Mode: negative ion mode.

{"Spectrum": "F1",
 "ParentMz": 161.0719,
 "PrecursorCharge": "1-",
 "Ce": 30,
 "data": [[50.0037,2],[52.0189,25,"C3H2N-"],[55.0180,2],[65.9989,16,"C3NO- (C6H9N lost)"],[99.9229,2],[105.0235,8],[119.0260,2],[131.0615,3],[133.0404,100,"C7H5N2O- (C2H4 lost)"],[143.0590,3],[159.0545,9],[161.0717,19,"precursor"]]}
Interpretation: Ion formula C9H9N2O-; adduct and structure open. (p = 0.99). Observed at 37 s.

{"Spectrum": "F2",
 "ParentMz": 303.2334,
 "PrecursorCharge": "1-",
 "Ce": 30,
 "data": [[59.0138,78,"C2H3O2-"],[71.0148,4,"C3H3O2-"],[83.0505,5,"C5H7O-"],[96.9607,3],[135.0819,2],[143.0264,3],[156.0445,2],[163.0749,2],[163.1481,2],[165.0552,2],[169.0398,2],[172.0397,2],[173.0360,2],[177.0885,3],[177.1644,6,"C13H21-"],[205.0879,2],[205.1951,5,"C15H25- (C5H6O2 lost)"],[231.2097,12,"C17H27- (C3H4O2 lost)"],[245.1537,2],[249.0722,3],[259.2452,15,"C19H31- (CO2 lost)"],[285.2197,7,"C20H29O- (H2O lost)"],[301.2182,2],[303.2326,100,"precursor"]]}
Interpretation: Ion formula C20H31O2-; adduct and structure open. Class: Fatty Acyls. May be an in-source fragment. (p = 1.00). Observed at 38 s.

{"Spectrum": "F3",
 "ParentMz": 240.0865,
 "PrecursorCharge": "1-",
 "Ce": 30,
 "data": [[40.0200,4],[41.0042,2],[45.0357,4],[65.0033,15,"C4HO-"],[65.9983,27,"C3NO-"],[94.0050,13],[95.0137,6,"C5H3O2-"],[97.0302,2],[98.0015,6],[98.0244,2],[111.0076,5,"C5H3O3-"],[111.0440,47,"C6H7O2-"],[120.0101,3],[120.9957,5],[137.0118,5],[137.9952,61],[139.0061,4],[139.0399,11,"C7H7O3-"],[167.0337,100,"C8H7O4- (C3H7NO lost)"]]}
Interpretation: Best ion formula, uncertain: C11H14NO5-. (p = 0.51). Observed at 39 s.

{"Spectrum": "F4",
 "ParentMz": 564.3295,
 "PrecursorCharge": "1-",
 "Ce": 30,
 "data": [[78.9587,2,"O3P-"],[152.9949,3,"C3H6O5P-"],[267.2684,1],[403.2616,5,"C21H40O5P-"],[421.2721,15,"C21H42O6P-"],[449.3011,1,"C23H46O6P-"],[536.3035,1,"C25H47NO9P- (C2H4 lost)"],[562.5358,1],[564.3322,100,"precursor"]]}
Interpretation: Ion C27H51NO9P-, likely [M-H]- of C27H52NO9P; structure open. (p = 0.97). Observed at 38 s.

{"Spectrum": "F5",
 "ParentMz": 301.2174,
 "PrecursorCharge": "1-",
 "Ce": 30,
 "data": [[41.0045,2],[59.0139,100,"C2H3O2-"],[65.9974,5],[67.0547,2],[71.0141,3],[83.0503,4,"C5H7O-"],[121.1027,3],[124.9974,5],[135.0811,2],[135.1180,12,"C10H15-"],[147.1159,3],[149.0933,3],[149.1327,7,"C11H17-"],[175.1460,3],[177.0881,3],[203.1769,2],[207.1414,2],[215.1860,2],[223.1667,3],[229.1977,5,"C17H25- (C3H4O2 lost)"],[245.1572,3],[255.2325,4],[257.2277,14,"C19H29- (CO2 lost)"],[283.2024,4],[283.2646,4],[301.2187,15,"precursor"]]}
Interpretation: Ion formula C20H29O2-; adduct and structure open. (p = 1.00). Observed at 38 s.

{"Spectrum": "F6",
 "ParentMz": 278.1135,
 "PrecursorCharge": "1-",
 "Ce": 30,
 "data": [[65.9994,2],[82.0665,34,"C5H8N-"],[124.0392,12,"C6H6NO2-"],[126.0554,15,"C6H8NO2-"],[133.0422,6,"C7H5N2O-"],[161.0713,100,"C9H9N2O-"],[207.1136,94,"C11H15N2O2- (C2HNO2 lost)"]]}
Interpretation: Formula C13H17N3O4 ([M-H]-), rings plus double bonds: 7. No structure assigned. Observed at 35 s.

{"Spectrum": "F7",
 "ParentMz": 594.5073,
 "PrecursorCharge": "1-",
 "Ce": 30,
 "data": [[59.0137,4],[280.2624,2],[504.4761,3],[534.4897,100,"C34H64NO3- (C2H4O2 lost)"]]}
Interpretation: Ion C36H68NO5-, likely [M+CH3COO]- of C34H65NO3; structure open. (p = 1.00). Observed at 36 s.

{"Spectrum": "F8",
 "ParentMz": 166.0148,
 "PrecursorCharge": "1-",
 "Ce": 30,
 "data": [[41.0045,5,"C2HO-"],[43.0194,21],[45.0353,18],[50.0040,9,"C3N-"],[64.0190,18,"C4H2N-"],[65.0034,51,"C4HO-"],[65.9992,31,"C3NO-"],[79.9610,2],[92.0143,63],[92.9979,100],[94.0327,2],[106.9997,6],[120.0078,67],[122.9940,2]]}
Interpretation: Ion formula C7H4NO4-; adduct and structure open. (p = 0.99). Observed at 36 s.

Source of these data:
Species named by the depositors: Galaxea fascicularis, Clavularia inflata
Instrument: ABI Sciex 6600 TripleTOF
Preparation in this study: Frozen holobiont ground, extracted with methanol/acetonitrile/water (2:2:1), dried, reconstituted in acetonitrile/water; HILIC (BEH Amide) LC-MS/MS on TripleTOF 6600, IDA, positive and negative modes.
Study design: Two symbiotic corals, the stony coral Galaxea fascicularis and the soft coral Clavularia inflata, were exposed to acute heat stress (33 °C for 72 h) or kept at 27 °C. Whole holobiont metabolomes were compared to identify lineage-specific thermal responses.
Material: whole coral holobiont
Method: HILIC, negative mode
Time: 72 h
Treatment: control (27 °C)
Study: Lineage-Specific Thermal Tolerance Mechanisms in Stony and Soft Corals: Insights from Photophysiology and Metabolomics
